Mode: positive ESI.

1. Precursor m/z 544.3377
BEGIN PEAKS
[104.1075,265] (C5H14NO+)
[146.9824,153] (C2H5NaO4P+)
[339.2905,142] (C21H39O3+)
[485.2647,1000] (C23H43NaO7P+ loss of C3H9N)
[486.2677,248]
[504.3427,49]
[544.3381,171] (C26H52NNaO7P+ (precursor))
END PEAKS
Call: Tentative: LPC 18:1 (C26H52NO7P, [M+Na]+). Retention 7.2 min.

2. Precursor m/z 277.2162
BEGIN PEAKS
[79.0556,396]
[81.0705,313] (C6H9+)
[91.0543,314] (C7H7+)
[93.0708,731] (C7H9+)
[95.0863,634] (C7H11+)
[105.0707,267] (C8H9+)
[107.0853,505] (C8H11+)
[109.1016,244] (C8H13+)
[121.1010,589] (C9H13+)
[135.1174,1000] (C10H15+)
[147.1172,258] (C11H15+)
[151.1102,508]
[179.1437,309] (C12H19O+ loss of C6H10O)
[277.2160,484] (C18H29O2+ (precursor))
END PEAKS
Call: Ion formula C18H29O2+; adduct and structure open. (p = 1.00). Retention 7.2 min.

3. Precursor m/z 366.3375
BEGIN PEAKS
[81.0712,53]
[95.0864,102] (C7H11+)
[109.1007,54] (C8H13+)
[307.2636,1000] (C20H35O2+ loss of C3H9N)
[308.2665,216]
[366.3378,175] (C23H44NO2+ (precursor))
END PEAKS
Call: C23H44NO2+; most likely C23H44NO2 as [M]+. No structure assigned. (p = 0.91). Retention 7.4 min.

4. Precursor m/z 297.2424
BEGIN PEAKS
[81.0712,363]
[91.0552,186] (C7H7+)
[93.0710,185] (C7H9+)
[95.0860,529] (C7H11+)
[99.0815,243] (C6H11O+)
[105.0707,263] (C8H9+)
[107.0860,198] (C8H11+)
[109.1010,213] (C8H13+)
[119.0861,305] (C9H11+)
[121.1021,227] (C9H13+)
[135.1170,235] (C10H15+)
[147.1169,1000] (C11H15+)
[155.1436,192] (C10H19O+)
[169.1227,655] (C10H17O2+)
END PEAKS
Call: Ion formula C18H33O3+; adduct and structure open. (p = 1.00). Retention 7.5 min.

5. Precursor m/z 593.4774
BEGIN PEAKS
[95.0861,97]
[99.0811,50]
[109.1019,66] (C8H13+)
[113.0967,92]
[123.1173,61] (C9H15+)
[137.1325,76] (C10H17+)
[147.1170,95] (C11H15+)
[149.1320,56]
[169.1226,61] (C10H17O2+)
[243.2115,50] (C18H27+)
[261.2211,104] (C18H29O+)
[279.2322,1000] (C18H31O2+)
[280.2361,178]
[297.2431,69] (C18H33O3+)
END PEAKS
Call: Level 3: related to *OC1CCC2(C)C(C1)CC(O)C1C2CC(O)C2(C)C(C(C)CCC(=O)O)CCC12 with * = one 18:3 acyl chain, with -C6H4 (-76.0313 Da). So [M+H]+ of C36H64O6. Treat the relationship as a lead only. Retention 7.6 min.

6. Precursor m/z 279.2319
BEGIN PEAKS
[67.0568,204]
[79.0560,254]
[81.0714,835]
[91.0553,341] (C7H7+)
[93.0712,343]
[95.0864,1000] (C7H11+)
[105.0699,375] (C8H9+)
[107.0865,451] (C8H11+)
[109.1015,488] (C8H13+)
[119.0864,424] (C9H11+)
[121.1018,280] (C9H13+)
[135.1168,276] (C10H15+)
[147.1168,701] (C11H15+)
[149.1318,246]
END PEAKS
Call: Ion formula C18H31O2+; adduct and structure open. (p = 1.00). Retention 7.6 min.

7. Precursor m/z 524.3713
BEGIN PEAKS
[104.1075,186] (C5H14NO+)
[124.9999,49] (C2H6O4P+)
[184.0733,1000] (C5H15NO4P+)
[185.0759,67]
[506.3616,54] (C26H53NO6P+ loss of H2O)
[524.3706,326] (C26H55NO7P+ (precursor))
END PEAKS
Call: [M+H]+ of LPC 18:0, C26H54NO7P (rule-based lipid annotation). Retention 7.6 min.

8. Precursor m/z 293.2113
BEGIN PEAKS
[81.0713,44]
[95.0496,217] (C6H7O+)
[95.0857,61] (C7H11+)
[109.1019,48] (C8H13+)
[135.0810,42] (C9H11O+)
[135.1172,43] (C10H15+)
[149.0963,51] (C10H13O+)
[151.1118,1000] (C10H15O+)
[152.1145,135]
[163.1107,54]
[177.1279,51] (C12H17O+)
[223.1342,43] (C13H19O3+ loss of C5H10)
[293.2095,65] (C18H29O3+ (precursor))
END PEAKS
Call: Ion formula C18H29O3+; adduct and structure open. (p = 1.00). Retention 7.7 min.

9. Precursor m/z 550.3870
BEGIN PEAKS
[104.1077,175] (C5H14NO+)
[125.0002,83] (C2H6O4P+)
[184.0735,1000] (C5H15NO4P+)
[185.0784,78]
[258.1118,73]
[319.2199,64]
[367.3217,47] (C23H43O3+)
[532.3749,56]
[547.3264,93]
[547.3688,95]
[548.3757,133]
[550.3860,305] (C28H57NO7P+ (precursor))
END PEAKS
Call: [M+H]+ of LPC 20:1, C28H56NO7P (rule-based lipid annotation). Double-bond position and branching are not determined. Retention 7.8 min.

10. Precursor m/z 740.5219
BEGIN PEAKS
[306.2789,1000] (C20H36NO+)
[307.2823,244]
[337.2743,107] (C21H37O3+)
END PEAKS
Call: LNAPE 18:2/N-18:2, CCCCCC=CCC=CCCCCCCCC(=O)NCCOP(=O)(O)OCC(O)COC(=O)CCCCCCCC=CCC=CCCCCC or a close isomer (C41H74NO8P, [M+H]+). Likely class: Glycerophospholipids. (p = 0.98). Retention 8.1 min.
Ranked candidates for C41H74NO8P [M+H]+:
- LNAPE 18:2/N-18:2, CCCCCC=CCC=CCCCCCCCC(=O)NCCOP(=O)(O)OCC(O)COC(=O)CCCCCCCC=CCC=CCCCCC 49%
- something else 51%

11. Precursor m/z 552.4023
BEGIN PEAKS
[104.1076,239] (C5H14NO+)
[125.0002,52] (C2H6O4P+)
[184.0733,1000] (C5H15NO4P+)
[185.0764,55]
[258.1108,41] (C8H21NO6P+)
[369.3362,56] (C23H45O3+)
[534.3928,64] (C28H57NO6P+ loss of H2O)
[552.4020,340] (C28H59NO7P+ (precursor))
END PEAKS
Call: [M+H]+ of LPC 20:0, C28H58NO7P (rule-based lipid annotation). Retention 8.3 min.

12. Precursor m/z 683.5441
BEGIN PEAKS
[350.2585,213]
[350.7594,83]
[353.2661,1000] (C19H38NaO4+)
[354.2699,224]
END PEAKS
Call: Ion formula C38H76NaO8+; adduct and structure open. (p = 0.99). Retention 8.5 min.

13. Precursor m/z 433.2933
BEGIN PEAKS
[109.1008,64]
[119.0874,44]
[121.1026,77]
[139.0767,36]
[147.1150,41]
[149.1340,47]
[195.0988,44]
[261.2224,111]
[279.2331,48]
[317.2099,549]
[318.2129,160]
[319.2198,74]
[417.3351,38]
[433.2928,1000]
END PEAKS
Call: Unassigned. Retention 8.5 min.

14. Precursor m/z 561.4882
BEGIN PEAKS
[95.0864,263] (C7H11+)
[97.1017,356] (C7H13+)
[109.1016,276] (C8H13+)
[111.1171,269] (C8H15+)
[133.1012,285] (C10H13+)
[147.1168,328] (C11H15+)
[149.1322,273] (C11H17+)
[161.1322,305] (C12H17+)
[163.1486,255] (C12H19+)
[175.1479,271] (C13H19+)
[245.2264,833] (C18H29+)
[263.2369,1000] (C18H31O+)
[543.4774,259] (C36H63O3+ loss of H2O)
[561.4881,833] (C36H65O4+ (precursor))
END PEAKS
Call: Ion formula C36H65O4+; adduct and structure open. (p = 1.00). Retention 8.6 min.

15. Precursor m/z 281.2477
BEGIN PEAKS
[81.0708,510] (C6H9+)
[83.0869,485]
[95.0863,1000] (C7H11+)
[97.1017,432] (C7H13+)
[105.0705,435] (C8H9+)
[107.0862,568] (C8H11+)
[109.1013,738] (C8H13+)
[119.0854,588] (C9H11+)
[121.1011,438] (C9H13+)
[133.1010,841] (C10H13+)
[135.1178,364] (C10H15+)
[147.1161,622]
[161.1319,488]
[245.2260,435]
END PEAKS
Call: Ion formula C18H33O2+; adduct and structure open. Likely class: Fatty Acyls. (p = 1.00). Retention 8.6 min.

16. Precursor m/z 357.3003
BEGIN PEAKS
[81.0708,273] (C6H9+)
[83.0863,320] (C6H11+)
[93.0706,254] (C7H9+)
[95.0861,555] (C7H11+)
[97.1018,310] (C7H13+)
[107.0855,308] (C8H11+)
[109.1017,444] (C8H13+)
[121.1012,866] (C9H13+)
[123.1176,193] (C9H15+)
[135.1170,1000] (C10H15+)
[149.1327,477] (C11H17+)
[247.2422,575] (C18H31+)
[265.2528,709] (C18H33O+ loss of C3H8O3)
[339.2896,438] (C21H39O3+ loss of H2O)
END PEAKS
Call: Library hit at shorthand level: MG 18:1 | C21H40O4 | [M+H]+. The chain is known only by its carbons and double bonds. Retention 8.6 min.

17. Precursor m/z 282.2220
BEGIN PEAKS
[134.0967,772] (C9H12N+)
[135.1010,85]
[210.1280,130] (C15H16N+ loss of C5H12)
[211.1356,113] (C15H17N+•)
[227.0600,37]
[245.0688,88]
[263.0815,36]
[282.2220,1000] (C20H28N+ (precursor))
END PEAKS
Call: C20H28N+; most likely C20H27N as [M+H]+. No structure assigned. (p = 0.95). Retention 8.9 min.
Ranked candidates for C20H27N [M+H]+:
- N-phenyl-4-(2,4,4-trimethylpentan-2-yl)aniline, CC(C)(C)CC(C)(C)c1ccc(Nc2ccccc2)cc1 32%
- DBDPA, CC(C)(C)c1ccc(Nc2ccc(C(C)(C)C)cc2)cc1 4%
- something else 64%

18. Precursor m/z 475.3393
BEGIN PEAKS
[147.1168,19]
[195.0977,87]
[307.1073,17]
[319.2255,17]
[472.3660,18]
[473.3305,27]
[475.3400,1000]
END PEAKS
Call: Unknown. Retention 8.9 min.

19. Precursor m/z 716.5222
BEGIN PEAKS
[239.2367,42] (C16H31O+)
[575.5038,1000] (C37H67O4+)
[576.5076,419]
[577.5132,103]
END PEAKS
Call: Lipid: PE 34:2 (C39H74NO8P, [M+H]+). Retention 9.0 min.

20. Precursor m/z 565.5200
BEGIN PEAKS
[95.0858,116] (C7H11+)
[97.1017,143] (C7H13+)
[109.1019,113] (C8H13+)
[121.1017,176] (C9H13+)
[135.1169,215] (C10H15+)
[139.1124,142] (C9H15O+)
[149.1322,231] (C11H17+)
[153.1273,144] (C10H17O+)
[163.1484,140] (C12H19+)
[247.2423,502] (C18H31+)
[265.2526,1000] (C18H33O+)
[266.2563,200]
[283.2633,141] (C18H35O2+)
[529.4996,129] (C36H65O2+ loss of 2 H2O)
END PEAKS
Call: Ion formula C36H69O4+; adduct and structure open. (p = 1.00). Retention 9.1 min.

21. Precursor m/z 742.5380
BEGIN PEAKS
[265.2524,60] (C18H33O+)
[306.2792,637] (C20H36NO+)
[307.2830,156]
[308.2914,52]
[337.2722,57]
[601.5188,1000] (C39H69O4+)
[602.5233,399]
[603.5292,181]
END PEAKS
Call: [M+H]+ of PE 36:3, C41H76NO8P (rule-based lipid annotation). Retention 9.1 min.

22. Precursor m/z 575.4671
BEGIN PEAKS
[95.0859,253] (C7H11+)
[109.1012,214] (C8H13+)
[121.1020,185] (C9H13+)
[123.1168,214] (C9H15+)
[125.0963,224] (C8H13O+)
[133.1008,177] (C10H13+)
[135.1170,175] (C10H15+)
[147.1168,268] (C11H15+)
[149.1327,196] (C11H17+)
[165.1274,234] (C11H17O+)
[263.2372,294] (C18H31O+)
[277.2160,1000] (C18H29O2+)
[278.2194,230]
[295.2272,546] (C18H31O3+)
END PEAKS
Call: Formula C36H62O5 ([M+H]+), rings plus double bonds: 6. No structure assigned. Retention 9.5 min.

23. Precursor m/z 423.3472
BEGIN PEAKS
[81.0708,364] (C6H9+)
[95.0865,580] (C7H11+)
[97.1019,420] (C7H13+)
[107.0855,297] (C8H11+)
[109.1018,627] (C8H13+)
[121.1016,346] (C9H13+)
[123.1170,351] (C9H15+)
[125.0958,568]
[135.1173,373] (C10H15+)
[149.1324,321] (C11H17+)
[245.2273,545] (C18H29+)
[263.2370,1000] (C18H31O+)
[387.3261,463]
[405.3365,648] (C26H45O3+ loss of H2O)
END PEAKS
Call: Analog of MG 18:2; mass difference +68.0626, +C5H8. That gives C26H46O4 ([M+H]+). Treat the relationship as a lead only. Retention 9.5 min.

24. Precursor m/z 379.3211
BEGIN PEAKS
[91.0553,194] (C7H7+)
[93.0710,295] (C7H9+)
[99.0802,252] (C6H11O+)
[105.0715,229]
[119.0852,292] (C9H11+)
[133.1024,240] (C10H13+)
[135.1165,364] (C10H15+)
[149.1331,203] (C11H17+)
[151.1122,1000] (C10H15O+)
[153.1280,232] (C10H17O+)
[161.1332,501] (C12H17+)
[163.1135,321]
[179.1427,907] (C12H19O+)
[277.2153,666]
END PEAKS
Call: Ion formula C24H43O3+; adduct and structure open. (p = 0.99). Retention 9.6 min.

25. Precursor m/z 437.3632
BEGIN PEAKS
[81.0713,663]
[93.0703,510] (C7H9+)
[95.0863,1000] (C7H11+)
[109.1005,656] (C8H13+)
[121.1014,933] (C9H13+)
[123.1162,507] (C9H15+)
[135.1174,468] (C10H15+)
[139.1120,926] (C9H15O+)
[147.1160,491]
[245.2262,552] (C18H29+)
[261.2212,491] (C18H29O+)
[263.2387,753]
[401.3427,702] (C27H45O2+ loss of 2 H2O)
[419.3528,825] (C27H47O3+ loss of H2O)
END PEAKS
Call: C27H49O4+; most likely C27H48O4 as [M+H]+. No structure assigned. (p = 0.84). Retention 9.7 min.
Ranked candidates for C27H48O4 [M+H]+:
- 3-[(9Z,12Z)-octadeca-9,12-dienoyl]oxynonanoic acid, CCCCCC=CCC=CCCCCCCCC(=O)OC(CCCCCC)CC(=O)O 20%
- CCCCCC=CCC=CCCCCCCCC(=O)OCCCCCCCCC(=O)O (in silico) 7%
- 3-[(10Z,13Z)-nonadeca-10,13-dienoyl]oxyoctanoic acid, CCCCCC=CCC=CCCCCCCCCC(=O)OC(CCCCC)CC(=O)O 5%
- 5-[(9Z,12Z)-octadeca-9,12-dienoyl]oxynonanoic acid, CCCCCC=CCC=CCCCCCCCC(=O)OC(CCCC)CCCC(=O)O 4%
- something else 64%

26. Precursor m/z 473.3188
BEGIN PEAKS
[249.0676,195] (C13H14O3P+)
[305.1302,514] (C17H22O3P+)
[306.1340,93]
[361.1931,1000] (C21H30O3P+)
[362.1969,250]
[417.2553,224] (C25H38O3P+ loss of C4H8)
[418.2610,62]
END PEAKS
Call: C29H46O3P+; most likely C29H45O3P as [M+H]+. No structure assigned. (p = 0.94). Retention 9.8 min.
Ranked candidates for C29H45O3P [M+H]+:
- CC(C)(C)c1ccc(OP(C)(=O)Oc2ccc(C(C)(C)C)cc2C(C)(C)C)c(C(C)(C)C)c1 25%
- bis(2,4-ditert-butylphenyl) methyl phosphite, COP(Oc1ccc(C(C)(C)C)cc1C(C)(C)C)Oc1ccc(C(C)(C)C)cc1C(C)(C)C 14%
- Cc1cc(C(C)(C)C)c(OP(O)Oc2ccc(C(C)(C)C)cc2C(C)(C)C)c(C(C)(C)C)c1 11%
- something else 50%

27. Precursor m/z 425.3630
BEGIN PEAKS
[81.0707,268] (C6H9+)
[83.0866,225] (C6H11+)
[95.0865,398] (C7H11+)
[97.1017,556] (C7H13+)
[107.0864,346] (C8H11+)
[109.1023,322] (C8H13+)
[121.1016,477] (C9H13+)
[125.0962,492] (C8H13O+)
[135.1177,539] (C10H15+)
[149.1324,237] (C11H17+)
[247.2423,537] (C18H31+)
[265.2532,1000] (C18H33O+)
[389.3429,534] (C26H45O2+ loss of 2 H2O)
[407.3509,898]
END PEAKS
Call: C26H49O4+; most likely C26H48O4 as [M+H]+. No structure assigned. (p = 0.92). Retention 9.9 min.
Ranked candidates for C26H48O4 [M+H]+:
- 3-hydroxy octanoic acid-C18:1, CCCCCCCCC=CCCCCCCCC(=O)OC(CCCCC)CC(=O)O 21%
- CCCCCCCCC=CCCCCCCCC(=O)OCCCCCCCC(=O)O (in silico) 8%
- something else 71%

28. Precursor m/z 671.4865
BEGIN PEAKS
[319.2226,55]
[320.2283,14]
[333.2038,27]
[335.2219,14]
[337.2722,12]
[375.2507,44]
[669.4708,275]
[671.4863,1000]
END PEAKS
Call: Unknown. Retention 10.1 min.

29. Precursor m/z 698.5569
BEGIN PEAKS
[250.2522,58]
[262.2533,1000] (C18H32N+)
[263.2566,194]
[280.2636,166] (C18H34NO+)
[306.2793,69] (C20H36NO+)
[500.4840,71] (C34H62NO+)
[518.4932,191] (C34H64NO2+)
[519.4952,69]
[599.5054,41] (C39H67O4+ loss of CH9NO4)
[680.5453,89]
END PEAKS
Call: C40H76NO8+; most likely C40H75NO8 as [M+H]+. No structure assigned. (p = 0.99). Retention 10.2 min.

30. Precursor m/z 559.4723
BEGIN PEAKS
[81.0710,350] (C6H9+)
[95.0867,545] (C7H11+)
[109.1023,404] (C8H13+)
[121.1016,192] (C9H13+)
[123.1167,341] (C9H15+)
[133.1014,200] (C10H13+)
[135.1175,232] (C10H15+)
[137.1324,312] (C10H17+)
[147.1167,182] (C11H15+)
[149.1326,241] (C11H17+)
[173.1325,226] (C13H17+)
[263.2389,199]
[279.2326,1000] (C18H31O2+)
[559.4730,512] (C36H63O4+ (precursor))
END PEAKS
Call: Ion formula C36H63O4+; adduct and structure open. Likely class: Fatty Acyls. (p = 0.91). Retention 10.2 min.

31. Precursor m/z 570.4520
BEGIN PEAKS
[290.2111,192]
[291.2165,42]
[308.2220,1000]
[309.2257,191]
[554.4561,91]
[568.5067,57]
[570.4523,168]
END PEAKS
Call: No annotation. Retention 10.3 min.

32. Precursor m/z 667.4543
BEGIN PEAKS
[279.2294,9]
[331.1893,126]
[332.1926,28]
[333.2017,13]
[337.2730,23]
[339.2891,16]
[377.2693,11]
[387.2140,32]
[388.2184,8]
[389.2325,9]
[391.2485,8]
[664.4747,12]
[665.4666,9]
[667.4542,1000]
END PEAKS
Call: Unassigned. Retention 10.3 min.

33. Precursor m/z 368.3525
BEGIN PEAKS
[282.3156,1000] (C19H40N+ loss of C4H6O2)
[283.3223,132]
[308.3334,85]
[312.3286,101]
[326.3429,221] (C21H44NO+ loss of C2H2O)
[327.3469,91]
END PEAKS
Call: Ion formula C23H46NO2+; adduct and structure open. (p = 0.99). Retention 10.5 min.

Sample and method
Source given for the study: food metagenome
Acquired on: maXis
Study design: Global FoodOmics survey of grain, nut, seed and legume foods, each extracted with ethanol and profiled by untargeted LC-MS/MS. The runs compare food types; no intervention is applied.
Preparation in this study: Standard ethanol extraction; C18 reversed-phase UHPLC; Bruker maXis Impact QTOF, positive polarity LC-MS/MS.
Extract: ethanol
Material: poppy seed
Method: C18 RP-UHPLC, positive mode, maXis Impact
Title: GFOP - Food - Plate11 grain nut
Keywords: Global FoodOmics, GFOP, food, grain, nut, metabolome
